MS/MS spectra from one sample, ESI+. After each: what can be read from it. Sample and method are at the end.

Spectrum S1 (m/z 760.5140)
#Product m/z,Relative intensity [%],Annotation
184.0733,100,
185.0765,22,
186.0774,5,
239.2369,7,C16H31O+
263.2359,6,C18H31O+
299.0608,5,
350.2685,5,C21H36NO3+
355.0693,8,
359.0272,5,
575.5031,97,C37H67O4+
What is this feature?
phosphatidylserine; PS 34:2; C40H74NO10P; [M+H]+. Eluted at 657 s.

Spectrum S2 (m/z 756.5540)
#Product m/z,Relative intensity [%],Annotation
184.0732,100,C5H15NO4P+
185.0764,13,
Which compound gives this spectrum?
phosphatidylcholine; PC 34:3; C42H78NO8P; [M+H]+. Only the total of carbons and double bonds is known. Eluted at 615 s.

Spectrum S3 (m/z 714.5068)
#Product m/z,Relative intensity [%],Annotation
146.9371,14,
147.0950,20,
147.1069,27,
147.8357,14,
202.0777,5,
331.2675,15,
555.6538,16,
573.4883,100,C37H65O4+
599.4994,23,
Annotation?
Lipid: PE 34:3 (C39H72NO8P, [M+H]+). Eluted at 595 s.

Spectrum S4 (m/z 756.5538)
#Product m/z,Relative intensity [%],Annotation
108.9493,3,
184.0732,100,C5H15NO4P+
185.0767,18,
186.0775,8,
278.0860,5,
531.9363,5,
573.4899,7,
Which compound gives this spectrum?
Fragments are those of a phosphatidylcholine. Mass fits PC 34:3, C42H78NO8P, as [M+H]+. Eluted at 614 s.

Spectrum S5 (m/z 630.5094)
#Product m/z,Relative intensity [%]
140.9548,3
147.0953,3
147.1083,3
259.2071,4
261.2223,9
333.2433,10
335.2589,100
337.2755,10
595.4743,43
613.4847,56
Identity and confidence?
Level 3: DG 18:3_18:3 | C39H64O5 | [M+NH4]+. Chain lengths come from the fragments; sn-positions and double-bond positions are open. Eluted at 624 s.

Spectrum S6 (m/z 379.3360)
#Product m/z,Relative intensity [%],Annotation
69.0695,100,C5H9+
81.0696,21,C6H9+
83.0851,53,C6H11+
95.0852,18,C7H11+
125.1319,16,C9H17+
145.1010,19,C11H13+
159.1164,37,C12H15+
253.1953,17,C19H25+
295.2425,21,
379.3368,59,precursor
What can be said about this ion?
The ion is C28H43+. Estimated probability 1.00. Eluted at 589 s.
Chance of each structure: Ergosterol, CC(C)C(C)C=CC(C)C1CCC2C3=CC=C4CC(O)CCC4(C)C3CCC21C as [M+H-H2O]+: 0.26; CC(C)C(C)C=CC(C)C1CCC2C3C(O)C=C4CC(O)CCC4(C)C3CCC12C as [M+H-2H2O]+: 0.08; CC1=C(C=CC2=CCCC3(C)C2CCC3C(C)C=CC(C)C(C)C)CC(O)CC1 as [M+H-H2O]+: 0.04; ergosta-7,22-diene-3beta,6beta-diol, CC(C)C(C)C=CC(C)C1CCC2C3=CC(O)C4CC(O)CCC4(C)C3CCC21C as [M+H-2H2O]+: 0.03; something else: 0.59

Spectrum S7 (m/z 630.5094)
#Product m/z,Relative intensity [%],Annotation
103.0844,5,
147.0966,4,
147.1088,6,
259.2050,7,C18H27O+
261.2213,19,C18H29O+
333.2437,10,C24H31N+•
335.2591,100,
337.2760,10,
595.4734,55,
613.4843,59,
Annotation?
DG 18:3_18:3, C39H64O5, [M+NH4]+; diacylglycerol by its class-specific fragments. Eluted at 627 s.

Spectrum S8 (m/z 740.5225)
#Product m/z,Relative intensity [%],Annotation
599.5046,16,
600.5084,100,C39H68O4+•
Best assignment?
The ion is C41H75NO8P+. Estimated probability 1.00. Eluted at 594 s.

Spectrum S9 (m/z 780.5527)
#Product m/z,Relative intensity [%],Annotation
86.0962,10,C5H12N+
103.8773,2,
146.9814,82,C2H5NaO4P+
184.0732,62,
301.7958,4,
382.0306,4,
575.5048,39,C40H65NO+•
597.4866,100,C39H65O4+
721.4824,18,
780.5537,9,precursor
What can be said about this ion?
C42H80NNaO8P+; most likely C42H80NO8P as [M+Na]+. No structure assigned. Estimated probability 0.97. Eluted at 662 s.

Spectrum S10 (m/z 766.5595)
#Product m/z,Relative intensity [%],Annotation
133.1750,7,
147.1021,8,C7H15O3+
156.8335,8,
165.1994,9,
196.7908,9,
202.0777,4,
444.6670,11,
577.5195,100,C37H69O4+
Which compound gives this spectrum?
Level 3: PG 34:1 | C40H77O10P | [M+NH4]+. Eluted at 642 s.

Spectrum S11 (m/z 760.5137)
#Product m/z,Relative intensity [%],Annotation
147.1041,3,
184.0734,7,C5H15NO4P+
243.0951,2,
371.1024,2,
441.4839,2,
460.0060,2,
575.5043,15,
576.5087,100,C33H71NO4P+
708.2794,2,
Which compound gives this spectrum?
[M+H]+ of PS 34:2, C40H74NO10P. Estimated probability 0.92. Eluted at 654 s.

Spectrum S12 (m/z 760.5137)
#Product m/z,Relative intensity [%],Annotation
95.0853,6,C7H11+
109.1009,4,
184.0732,66,
185.0764,14,
186.0780,5,
239.2371,7,C16H31O+
263.2365,5,C18H31O+
350.2697,5,
575.3987,4,
575.5029,100,C37H67O4+
Identity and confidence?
phosphatidylserine; PS 34:2; C40H74NO10P; [M+H]+. Eluted at 653 s.

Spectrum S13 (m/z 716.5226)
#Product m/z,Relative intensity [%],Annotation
575.5052,17,
576.3489,2,
576.4026,3,
576.5085,100,C37H68O4+•
Annotation?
The ion is C39H75NO8P+. Likely class: Glycerophospholipids. Estimated probability 0.97. Eluted at 664 s.

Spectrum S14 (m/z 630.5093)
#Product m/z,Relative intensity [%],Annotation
147.1006,98,C7H15O3+
147.1138,58,
165.0400,42,
194.0597,53,C13H8NO+
202.0777,16,
335.2579,100,C21H35O3+
336.2623,77,
596.4709,63,
614.4889,60,C39H66O5+•
Annotation?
The ion is C39H68NO5+. Likely class: Glycerolipids. Estimated probability 0.91. Eluted at 630 s.

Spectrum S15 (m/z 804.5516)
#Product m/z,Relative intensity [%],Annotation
146.9817,63,C2H5NaO4P+
461.2050,5,C23H35NaO6P+
463.2219,3,
465.2388,2,
599.5057,30,C42H65NO+•
621.4880,100,C41H65O4+
717.4470,36,C39H67NaO8P+
718.4565,2,
745.4819,17,
804.5516,6,precursor
Annotation?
C44H80NNaO8P+; most likely C44H80NO8P as [M+Na]+. No structure assigned. Estimated probability 0.92. Eluted at 591 s.

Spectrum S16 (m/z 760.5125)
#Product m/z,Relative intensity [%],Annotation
147.1040,3,
575.5051,16,
576.5087,100,C37H68O4+•
Which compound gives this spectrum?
The ion is C40H75NO10P+. Likely class: Glycerophospholipids. Estimated probability 0.98. Eluted at 642 s.

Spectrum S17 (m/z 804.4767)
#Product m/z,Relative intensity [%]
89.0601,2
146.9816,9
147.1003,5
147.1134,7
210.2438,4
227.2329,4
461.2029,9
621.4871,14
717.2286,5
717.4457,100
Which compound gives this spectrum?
Unassigned. Eluted at 637 s.

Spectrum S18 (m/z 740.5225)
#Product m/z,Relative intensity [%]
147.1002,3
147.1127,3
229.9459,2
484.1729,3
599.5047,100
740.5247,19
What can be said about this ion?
PE 36:4, C41H74NO8P, [M+H]+; phosphatidylethanolamine by its class-specific fragments. Eluted at 606 s.

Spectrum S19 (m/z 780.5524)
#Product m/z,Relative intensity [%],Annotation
86.0960,9,C5H12N+
146.9815,75,C2H5NaO4P+
184.0732,42,
352.2257,2,
465.2374,4,C23H39NaO6P+
575.5053,37,C40H65NO+•
597.4866,100,C39H65O4+
692.0624,3,
721.4781,24,C39H71NaO8P+
780.5481,7,precursor
What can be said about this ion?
C42H80NNaO8P+; most likely C42H80NO8P as [M+Na]+. No structure assigned. Likely class: Glycerophospholipids. Estimated probability 0.97. Eluted at 664 s.

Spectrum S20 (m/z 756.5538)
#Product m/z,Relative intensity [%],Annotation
86.0964,3,
99.9900,2,
113.8772,3,
130.8887,3,
147.1054,5,
184.0734,100,C5H15NO4P+
185.0766,22,
186.0777,6,
376.3239,4,
573.4902,7,
Identity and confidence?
PC 34:3, C42H78NO8P, [M+H]+; phosphatidylcholine by its class-specific fragments. Sum composition; the individual chains are not resolved. Eluted at 607 s.

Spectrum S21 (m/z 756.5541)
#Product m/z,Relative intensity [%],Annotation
101.9946,2,
147.0946,6,
147.1075,9,
172.0629,4,
184.0732,100,C5H15NO4P+
185.0764,13,
321.8389,5,
625.2001,5,
Best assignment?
Level 3: PC 34:3 | C42H78NO8P | [M+H]+. Eluted at 640 s.

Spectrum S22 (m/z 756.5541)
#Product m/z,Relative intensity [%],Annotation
111.9199,3,
140.0184,3,
147.1029,7,
147.1159,4,
147.1347,4,
174.1859,3,
184.0732,100,C5H15NO4P+
185.0769,16,
345.1433,5,
454.2253,5,
Best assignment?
Level 3: PC 34:3 | C42H78NO8P | [M+H]+. Eluted at 637 s.

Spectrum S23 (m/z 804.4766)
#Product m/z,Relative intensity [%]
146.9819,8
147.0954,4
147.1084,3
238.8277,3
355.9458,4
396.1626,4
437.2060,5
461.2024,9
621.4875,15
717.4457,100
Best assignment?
Unassigned. Eluted at 629 s.

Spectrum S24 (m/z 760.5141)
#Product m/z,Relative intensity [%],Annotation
167.9799,3,
184.0732,100,
185.0766,19,
186.0776,5,
223.0633,5,
285.0096,6,
299.0617,8,
355.0701,19,
359.0289,7,
575.5031,47,C37H67O4+
Identity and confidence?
[M+H]+ of PS 34:2, C40H74NO10P (rule-based lipid annotation). Sum composition; the individual chains are not resolved. Eluted at 660 s.

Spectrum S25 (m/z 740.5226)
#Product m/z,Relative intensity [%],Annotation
106.8609,3,
141.1154,3,
147.1009,5,C7H15O3+
259.7774,4,
599.5043,100,
740.5247,23,precursor
Identity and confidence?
Level 3: PE 36:4 | C41H74NO8P | [M+H]+. Eluted at 610 s.

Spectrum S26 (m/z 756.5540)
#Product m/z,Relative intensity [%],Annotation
147.0970,4,
147.1095,4,
184.0734,100,C5H15NO4P+
185.0768,12,
228.2470,3,
365.2462,3,
525.6668,4,
What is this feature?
Fragments are those of a phosphatidylcholine. Mass fits PC 34:3, C42H78NO8P, as [M+H]+. Eluted at 631 s.

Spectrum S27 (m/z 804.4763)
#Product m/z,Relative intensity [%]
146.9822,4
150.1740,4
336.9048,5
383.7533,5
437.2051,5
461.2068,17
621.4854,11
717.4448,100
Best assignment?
No confident match or formula. Eluted at 655 s.

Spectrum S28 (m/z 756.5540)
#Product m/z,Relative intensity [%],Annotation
119.9747,4,
139.1818,5,
147.0872,5,
147.1018,8,C7H15O3+
147.1147,6,
184.0733,100,C5H15NO4P+
185.0773,12,
230.1712,6,
286.0693,6,
432.0205,5,
Best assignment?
Fragments are those of a phosphatidylcholine. Mass fits PC 34:3, C42H78NO8P, as [M+H]+. Eluted at 646 s.

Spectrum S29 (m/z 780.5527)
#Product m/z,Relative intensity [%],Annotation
86.0964,7,C5H12N+
146.9815,50,C2H5NaO4P+
147.0986,8,
147.1115,8,
184.0732,100,
224.0918,5,C11H14NO4+
384.8703,5,
575.5056,27,C40H65NO+•
597.4872,75,C39H65O4+
721.4783,12,C39H71NaO8P+
What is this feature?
The ion is C42H80NNaO8P+. Likely class: Glycerophospholipids. Estimated probability 0.99. Eluted at 658 s.

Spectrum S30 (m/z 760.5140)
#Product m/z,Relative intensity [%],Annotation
147.1022,3,
184.0735,7,C5H15NO4P+
371.1027,10,C20H20O5P+
372.1029,10,
373.0973,3,
445.1210,4,
446.1223,3,
575.5051,20,
576.5087,100,C37H68O4+•
638.0885,3,
What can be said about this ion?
The ion is C40H75NO10P+. Likely class: Glycerophospholipids. Estimated probability 0.98. Eluted at 658 s.

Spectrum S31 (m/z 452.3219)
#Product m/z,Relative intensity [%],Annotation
80.9475,33,
89.0593,64,C4H9O2+
133.0850,22,C6H13O3+
145.1221,79,C8H17O2+
147.0942,22,
147.1065,39,
155.0701,66,C8H11O3+
157.0877,24,C11H11N+•
163.1327,100,C8H19O3+
217.1078,32,
Best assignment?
The ion is C22H46NO8+. Estimated probability 1.00. Eluted at 628 s.

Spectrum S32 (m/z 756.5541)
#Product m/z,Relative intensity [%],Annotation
147.1057,4,
184.0732,100,C5H15NO4P+
185.0762,11,
287.8096,5,
402.4198,5,
489.0215,4,
514.9963,5,
610.5757,5,C38H76NO4+
Identity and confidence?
PC 34:3, C42H78NO8P, [M+H]+; phosphatidylcholine by its class-specific fragments. Eluted at 649 s.

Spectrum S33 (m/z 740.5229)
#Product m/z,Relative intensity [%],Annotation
599.5046,16,
600.5084,100,C39H68O4+•
What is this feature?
The ion is C41H75NO8P+. Likely class: Glycerophospholipids. Estimated probability 0.95. Eluted at 597 s.

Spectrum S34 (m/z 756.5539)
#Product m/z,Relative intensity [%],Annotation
98.9514,2,
123.8300,4,
134.8204,3,
142.9323,3,
147.0894,5,
147.1020,8,C7H15O3+
184.0733,100,C5H15NO4P+
185.0763,21,
186.0783,5,
573.4871,9,C37H65O4+
What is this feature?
Level 3: PC 34:3 | C42H78NO8P | [M+H]+. Eluted at 611 s.

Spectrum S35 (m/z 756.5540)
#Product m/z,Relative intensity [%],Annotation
147.0994,7,
147.1119,9,
184.0734,100,C5H15NO4P+
185.0766,24,
186.0782,8,
191.7698,6,
282.7083,6,
332.9951,7,
492.6788,7,
573.4851,12,C37H65O4+
What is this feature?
Fragments are those of a phosphatidylcholine. Mass fits PC 34:3, C42H78NO8P, as [M+H]+. Eluted at 617 s.

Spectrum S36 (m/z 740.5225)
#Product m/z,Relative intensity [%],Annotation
146.8188,13,
147.0979,23,
147.1107,19,
213.1917,13,
242.7847,14,
260.1150,15,
348.7097,15,
410.3843,16,
597.9236,17,
599.5035,100,C39H67O4+
Best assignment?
Lipid: PE 36:4 (C41H74NO8P, [M+H]+). Eluted at 613 s.

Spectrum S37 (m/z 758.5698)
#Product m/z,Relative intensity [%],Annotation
167.9794,4,
184.0732,100,C5H15NO4P+
185.0765,23,
186.0778,8,
299.0620,4,
355.0702,9,
359.0289,4,
439.2226,4,
504.2459,5,
575.5031,21,C37H67O4+
Annotation?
Fragments are those of a phosphatidylcholine. Mass fits PC 34:2, C42H80NO8P, as [M+H]+. Eluted at 666 s.

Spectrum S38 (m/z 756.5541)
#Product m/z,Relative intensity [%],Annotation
86.0962,3,
147.0978,4,
147.1102,3,
170.0578,3,
184.0733,100,C5H15NO4P+
185.0764,14,
491.9729,2,
588.5141,5,C41H66NO+
Identity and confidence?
phosphatidylcholine; PC 34:3; C42H78NO8P; [M+H]+. Eluted at 624 s.

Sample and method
MS platform: Orbitrap ID-X
Sample metadata: method: reverse phase, positive mode, MS/MS without DDA, Orbitrap ID-X; run type: pooled QC
Data set: Komagataella phaffii lipids RP IDX
MassIVE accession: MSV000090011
